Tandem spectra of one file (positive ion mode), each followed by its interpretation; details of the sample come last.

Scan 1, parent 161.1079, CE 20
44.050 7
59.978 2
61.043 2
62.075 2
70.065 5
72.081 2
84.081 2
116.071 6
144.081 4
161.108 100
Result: Composition C10H13N2+; not identified further. (p = 0.91).
Peak formulas, by exact mass: 161.108 = C10H13N2+ precursor; 144.081 = C10H10N+; 84.081 = C5H10N+; 72.081 = C4H10N+; 70.065 = C4H8N+; 44.050 = C2H6N+

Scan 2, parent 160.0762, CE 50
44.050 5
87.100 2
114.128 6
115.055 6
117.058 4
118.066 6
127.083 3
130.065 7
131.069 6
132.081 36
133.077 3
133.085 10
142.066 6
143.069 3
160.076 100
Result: Composition C10H10NO+; not identified further. (p = 1.00).
Peak formulas, by exact mass: 160.076 = C10H10NO+ precursor; 142.066 = C10H8N+; 132.081 = C9H10N+; 130.065 = C9H8N+; 118.066 = C8H8N+; 117.058 = C8H7N+•; 115.055 = C9H7+; 44.050 = C2H6N+

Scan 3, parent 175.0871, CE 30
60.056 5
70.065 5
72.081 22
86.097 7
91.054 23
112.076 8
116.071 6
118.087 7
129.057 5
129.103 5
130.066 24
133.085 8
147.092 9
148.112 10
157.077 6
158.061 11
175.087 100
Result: Ion formula probably C10H11N2O+. (p = 0.59).
Peak formulas, by exact mass: 175.087 = C10H11N2O+ precursor; 158.061 = C10H8NO+; 157.077 = C10H9N2+; 147.092 = C9H11N2+; 130.066 = C9H8N+; 129.057 = C9H7N+•; 91.054 = C7H7+; 70.065 = C4H8N+

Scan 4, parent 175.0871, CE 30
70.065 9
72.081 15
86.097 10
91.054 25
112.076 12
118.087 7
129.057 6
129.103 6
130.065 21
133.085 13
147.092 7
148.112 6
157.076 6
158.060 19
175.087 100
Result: Ion formula probably C10H11N2O+. (p = 0.59).
Peak formulas, by exact mass: 175.087 = C10H11N2O+ precursor; 158.060 = C10H8NO+; 157.076 = C10H9N2+; 147.092 = C9H11N2+; 130.065 = C9H8N+; 129.057 = C9H7N+•; 91.054 = C7H7+; 70.065 = C4H8N+

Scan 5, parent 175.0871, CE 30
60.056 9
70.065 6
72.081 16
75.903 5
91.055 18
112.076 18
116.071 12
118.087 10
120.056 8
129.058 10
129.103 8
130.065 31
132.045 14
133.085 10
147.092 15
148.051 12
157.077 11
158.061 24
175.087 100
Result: Ion formula probably C10H11N2O+. (p = 0.59).
Chance of each structure for C10H10N2O [M+H]+: indole-3-acetamide, NC(=O)Cc1c[nH]c2ccccc12 0.30; something else 0.70
Peak formulas, by exact mass: 175.087 = C10H11N2O+ precursor; 158.061 = C10H8NO+; 157.077 = C10H9N2+; 147.092 = C9H11N2+; 132.045 = C8H6NO+; 130.065 = C9H8N+; 129.058 = C9H7N+•; 91.055 = C7H7+; 70.065 = C4H8N+

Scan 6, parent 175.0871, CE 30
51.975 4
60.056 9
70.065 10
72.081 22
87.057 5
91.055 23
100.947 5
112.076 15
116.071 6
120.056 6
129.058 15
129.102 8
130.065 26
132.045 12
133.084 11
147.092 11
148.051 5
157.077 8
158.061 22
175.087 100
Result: Ion formula probably C10H11N2O+. (p = 0.59).
Chance of each structure for C10H10N2O [M+H]+: indole-3-acetamide, NC(=O)Cc1c[nH]c2ccccc12 0.30; something else 0.70
Peak formulas, by exact mass: 175.087 = C10H11N2O+ precursor; 158.061 = C10H8NO+; 157.077 = C10H9N2+; 147.092 = C9H11N2+; 132.045 = C8H6NO+; 130.065 = C9H8N+; 129.058 = C9H7N+•; 91.055 = C7H7+; 70.065 = C4H8N+

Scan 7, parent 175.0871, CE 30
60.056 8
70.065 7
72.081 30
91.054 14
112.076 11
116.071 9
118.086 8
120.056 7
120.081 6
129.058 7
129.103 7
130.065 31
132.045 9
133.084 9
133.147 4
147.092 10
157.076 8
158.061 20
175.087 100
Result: Ion formula probably C10H11N2O+. (p = 0.59).
Peak formulas, by exact mass: 175.087 = C10H11N2O+ precursor; 158.061 = C10H8NO+; 157.076 = C10H9N2+; 147.092 = C9H11N2+; 132.045 = C8H6NO+; 130.065 = C9H8N+; 129.058 = C9H7N+•; 120.081 = C8H10N+; 91.054 = C7H7+; 70.065 = C4H8N+

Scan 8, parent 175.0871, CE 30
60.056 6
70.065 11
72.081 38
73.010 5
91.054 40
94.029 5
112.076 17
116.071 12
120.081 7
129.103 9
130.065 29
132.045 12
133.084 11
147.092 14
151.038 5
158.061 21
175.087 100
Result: Composition C10H11N2O+; not identified further. (p = 0.96).
Peak formulas, by exact mass: 175.087 = C10H11N2O+ precursor; 158.061 = C10H8NO+; 147.092 = C9H11N2+; 132.045 = C8H6NO+; 130.065 = C9H8N+; 120.081 = C8H10N+; 94.029 = C5H4NO+; 91.054 = C7H7+; 70.065 = C4H8N+

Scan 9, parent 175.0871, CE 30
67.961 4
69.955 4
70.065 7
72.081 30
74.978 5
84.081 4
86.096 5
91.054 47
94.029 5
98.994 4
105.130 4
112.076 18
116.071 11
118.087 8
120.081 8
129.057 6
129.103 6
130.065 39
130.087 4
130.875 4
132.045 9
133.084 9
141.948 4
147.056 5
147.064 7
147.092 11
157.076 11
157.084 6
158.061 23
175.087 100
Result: Ion formula probably C10H11N2O+. (p = 0.59).
Peak formulas, by exact mass: 175.087 = C10H11N2O+ precursor; 158.061 = C10H8NO+; 157.076 = C10H9N2+; 147.092 = C9H11N2+; 147.056 = C8H7N2O+; 132.045 = C8H6NO+; 130.065 = C9H8N+; 129.057 = C9H7N+•; 120.081 = C8H10N+; 94.029 = C5H4NO+; 91.054 = C7H7+; 70.065 = C4H8N+

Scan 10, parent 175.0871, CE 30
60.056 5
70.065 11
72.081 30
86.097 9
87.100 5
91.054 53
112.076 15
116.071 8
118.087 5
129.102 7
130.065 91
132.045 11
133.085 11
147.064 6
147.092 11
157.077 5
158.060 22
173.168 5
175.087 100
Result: Ion formula probably C10H11N2O+. (p = 0.59).
Peak formulas, by exact mass: 175.087 = C10H11N2O+ precursor; 158.060 = C10H8NO+; 157.077 = C10H9N2+; 147.092 = C9H11N2+; 132.045 = C8H6NO+; 130.065 = C9H8N+; 91.054 = C7H7+; 70.065 = C4H8N+

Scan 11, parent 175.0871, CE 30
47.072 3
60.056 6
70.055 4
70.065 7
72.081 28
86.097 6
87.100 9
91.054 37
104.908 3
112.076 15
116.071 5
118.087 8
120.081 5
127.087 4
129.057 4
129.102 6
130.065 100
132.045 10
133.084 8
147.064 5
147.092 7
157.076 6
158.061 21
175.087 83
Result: Ion formula probably C10H11N2O+. (p = 0.59).
Peak formulas, by exact mass: 175.087 = C10H11N2O+ precursor; 158.061 = C10H8NO+; 157.076 = C10H9N2+; 147.092 = C9H11N2+; 132.045 = C8H6NO+; 130.065 = C9H8N+; 120.081 = C8H10N+; 91.054 = C7H7+; 70.065 = C4H8N+

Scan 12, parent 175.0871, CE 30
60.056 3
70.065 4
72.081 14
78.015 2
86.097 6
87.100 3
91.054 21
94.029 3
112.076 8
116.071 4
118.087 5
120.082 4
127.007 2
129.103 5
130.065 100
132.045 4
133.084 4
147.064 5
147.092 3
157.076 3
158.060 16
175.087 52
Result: Ion formula probably C10H11N2O+. (p = 0.59).
Peak formulas, by exact mass: 175.087 = C10H11N2O+ precursor; 158.060 = C10H8NO+; 130.065 = C9H8N+; 91.054 = C7H7+

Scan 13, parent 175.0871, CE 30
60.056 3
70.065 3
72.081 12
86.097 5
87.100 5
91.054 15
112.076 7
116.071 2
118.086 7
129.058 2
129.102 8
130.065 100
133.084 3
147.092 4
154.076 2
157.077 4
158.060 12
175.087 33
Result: Ion formula probably C10H11N2O+. (p = 0.59).
Peak formulas, by exact mass: 175.087 = C10H11N2O+ precursor; 158.060 = C10H8NO+; 130.065 = C9H8N+; 91.054 = C7H7+

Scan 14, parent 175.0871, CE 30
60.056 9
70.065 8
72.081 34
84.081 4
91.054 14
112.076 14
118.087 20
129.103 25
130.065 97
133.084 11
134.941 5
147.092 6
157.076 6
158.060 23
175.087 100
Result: Ion formula probably C10H11N2O+. (p = 0.59).
Peak formulas, by exact mass: 175.087 = C10H11N2O+ precursor; 158.060 = C10H8NO+; 157.076 = C10H9N2+; 147.092 = C9H11N2+; 130.065 = C9H8N+; 91.054 = C7H7+; 70.065 = C4H8N+

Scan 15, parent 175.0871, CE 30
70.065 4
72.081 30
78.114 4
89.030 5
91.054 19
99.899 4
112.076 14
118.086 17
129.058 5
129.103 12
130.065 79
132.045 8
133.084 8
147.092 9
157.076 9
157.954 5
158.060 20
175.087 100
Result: Ion formula probably C10H11N2O+. (p = 0.59).
Peak formulas, by exact mass: 175.087 = C10H11N2O+ precursor; 158.060 = C10H8NO+; 157.076 = C10H9N2+; 147.092 = C9H11N2+; 132.045 = C8H6NO+; 130.065 = C9H8N+; 91.054 = C7H7+; 70.065 = C4H8N+

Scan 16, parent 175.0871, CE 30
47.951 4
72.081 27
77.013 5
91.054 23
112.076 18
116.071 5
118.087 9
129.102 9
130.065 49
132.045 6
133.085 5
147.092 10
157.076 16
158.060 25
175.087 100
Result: Ion formula probably C10H11N2O+. (p = 0.59).
Peak formulas, by exact mass: 175.087 = C10H11N2O+ precursor; 158.060 = C10H8NO+; 157.076 = C10H9N2+; 147.092 = C9H11N2+; 132.045 = C8H6NO+; 130.065 = C9H8N+; 91.054 = C7H7+; 77.013 = C4HN2+

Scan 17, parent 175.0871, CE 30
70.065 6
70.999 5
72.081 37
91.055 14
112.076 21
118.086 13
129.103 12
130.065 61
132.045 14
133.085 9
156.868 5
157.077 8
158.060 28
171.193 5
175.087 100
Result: Ion formula probably C10H11N2O+. (p = 0.59).
Peak formulas, by exact mass: 175.087 = C10H11N2O+ precursor; 158.060 = C10H8NO+; 157.077 = C10H9N2+; 132.045 = C8H6NO+; 130.065 = C9H8N+; 91.055 = C7H7+; 70.065 = C4H8N+

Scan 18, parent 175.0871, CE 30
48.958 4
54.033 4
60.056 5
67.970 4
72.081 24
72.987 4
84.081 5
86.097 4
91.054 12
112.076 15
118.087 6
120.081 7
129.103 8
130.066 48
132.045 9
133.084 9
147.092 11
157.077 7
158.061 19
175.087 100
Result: Ion formula probably C10H11N2O+. (p = 0.59).
Peak formulas, by exact mass: 175.087 = C10H11N2O+ precursor; 158.061 = C10H8NO+; 157.077 = C10H9N2+; 147.092 = C9H11N2+; 132.045 = C8H6NO+; 130.066 = C9H8N+; 120.081 = C8H10N+; 91.054 = C7H7+; 54.033 = C3H4N+

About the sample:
Organism: Bacteroides uniformis
Instrument: Thermo Orbitrap Exploris 480
Study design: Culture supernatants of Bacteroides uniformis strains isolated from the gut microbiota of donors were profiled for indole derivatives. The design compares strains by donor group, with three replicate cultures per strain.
Material: culture supernatant
Medium: tryptic soy broth
Strain: strain C1
Run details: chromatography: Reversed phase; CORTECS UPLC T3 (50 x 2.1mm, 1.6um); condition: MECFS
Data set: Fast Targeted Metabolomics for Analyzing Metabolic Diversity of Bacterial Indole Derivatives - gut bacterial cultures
